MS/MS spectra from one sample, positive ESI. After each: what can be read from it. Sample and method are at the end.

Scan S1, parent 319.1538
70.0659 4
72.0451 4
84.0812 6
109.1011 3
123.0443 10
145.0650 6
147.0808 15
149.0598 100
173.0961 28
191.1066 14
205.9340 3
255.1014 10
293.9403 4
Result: Ion formula probably C18H23O5+. (p = 0.70). tR 155 s.
Peak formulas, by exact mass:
- 123.0443 C7H7O2+ loss of C11H16O3
- 145.0650 C10H9O+ loss of C8H14O4
- 147.0808 C10H11O+ loss of C8H12O4
- 149.0598 C9H9O2+ loss of C9H14O3
- 173.0961 C12H13O+ loss of C6H10O4
- 191.1066 C12H15O2+ loss of C6H8O3
- 255.1014 C16H15O3+ loss of C2H8O2

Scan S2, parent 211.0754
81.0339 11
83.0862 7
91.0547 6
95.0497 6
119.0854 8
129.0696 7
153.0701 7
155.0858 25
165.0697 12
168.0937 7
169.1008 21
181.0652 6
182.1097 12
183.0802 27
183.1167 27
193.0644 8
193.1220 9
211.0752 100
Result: Composition C14H11O2+; not identified further. (p = 0.99). tR 167 s.
Peak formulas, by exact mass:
- 81.0339 C5H5O+ loss of C9H6O
- 91.0547 C7H7+ loss of C7H4O2
- 95.0497 C6H7O+ loss of C8H4O
- 129.0696 C10H9+ loss of C4H2O2
- 153.0701 C12H9+ loss of C2H2O2
- 155.0858 C12H11+ loss of C2O2
- 165.0697 C13H9+ loss of CH2O2
- 181.0652 C13H9O+ loss of CH2O
- 183.0802 C13H11O+ loss of CO
- 193.0644 C14H9O+ loss of H2O
- 211.0752 C14H11O2+ precursor

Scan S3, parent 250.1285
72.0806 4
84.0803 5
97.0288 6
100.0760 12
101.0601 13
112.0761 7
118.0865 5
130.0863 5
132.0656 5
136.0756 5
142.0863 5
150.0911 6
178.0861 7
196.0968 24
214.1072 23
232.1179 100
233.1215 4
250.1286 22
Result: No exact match. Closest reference: a known compound, CC(CO)NC(C=O)C(O)C(O)C(O)CO ([M+H]+ 238.1285), shifted by +12.0000 (+C). That gives C10H19NO6 ([M+H]+). Treat the relationship as a lead only. tR 19 s.
Peak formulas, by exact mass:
- 84.0803 C5H10N+ loss of C5H10O6
- 97.0288 C5H5O2+ loss of C5H15NO4
- 100.0760 C5H10NO+ loss of C5H10O5
- 112.0761 C6H10NO+ loss of C4H10O5
- 118.0865 C5H12NO2+ loss of C5H8O4
- 130.0863 C6H12NO2+ loss of C4H8O4
- 136.0756 C8H10NO+ loss of C2H10O5
- 142.0863 C7H12NO2+ loss of C3H8O4
- 150.0911 C9H12NO+ loss of CH8O5
- 178.0861 C10H12NO2+ loss of H8O4
- 196.0968 C10H14NO3+ loss of 3 H2O
- 214.1072 C10H16NO4+ loss of 2 H2O
- 232.1179 C10H18NO5+ loss of H2O
- 250.1286 C10H20NO6+ precursor

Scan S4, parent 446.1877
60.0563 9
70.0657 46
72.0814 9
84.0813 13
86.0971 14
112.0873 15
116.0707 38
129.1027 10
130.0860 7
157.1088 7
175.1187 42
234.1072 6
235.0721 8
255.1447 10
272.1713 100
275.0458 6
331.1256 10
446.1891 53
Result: Likely formula C17H27N5O9 ([M+H]+, ion C17H28N5O9+). (p = 0.93). tR 28 s.
Peak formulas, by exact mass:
- 70.0657 C4H8N+
- 72.0814 C4H10N+
- 84.0813 C5H10N+
- 86.0971 C5H12N+
- 112.0873 C5H10N3+
- 116.0707 C5H10NO2+
- 129.1027 C6H13N2O+
- 130.0860 C6H12NO2+
- 157.1088 C6H13N4O+
- 175.1187 C6H15N4O2+
- 235.0721 C11H11N2O4+
- 272.1713 C11H22N5O3+ loss of C6H6O6
- 331.1256 C12H19N4O7+ loss of C5H9NO2
- 446.1891 C17H28N5O9+ precursor

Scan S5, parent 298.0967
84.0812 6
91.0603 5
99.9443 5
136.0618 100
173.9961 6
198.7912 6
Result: Likely formula C11H15N5O3S ([M+H]+, ion C11H16N5O3S+). (p = 0.95). tR 53 s.
Peak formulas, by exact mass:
- 84.0812 C5H10N+
- 136.0618 C5H6N5+ loss of C6H10O3S
- 173.9961 C4H4N3O3S+ loss of C7H12N2
Ranked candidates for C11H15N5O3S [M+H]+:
- 25% 5'-methylthioadenosine, CSCC1OC(n2cnc3c(N)ncnc32)C(O)C1O
- 75% not listed

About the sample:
Organism or sample type: Rattus norvegicus
Instrument: Q Exactive
Sample: method: C18 reverse phase, positive mode, Q Exactive; time: time point 2; material: feces; latitude and longitude as deposited: 42.06 N, 87.67 W; treatment: prebiotic diet (GOS and polydextrose); strain: Sprague Dawley; extract: methanol-water methanol-water (1:1)
Dataset: ONR Primary - Stool and Plasma
Keywords: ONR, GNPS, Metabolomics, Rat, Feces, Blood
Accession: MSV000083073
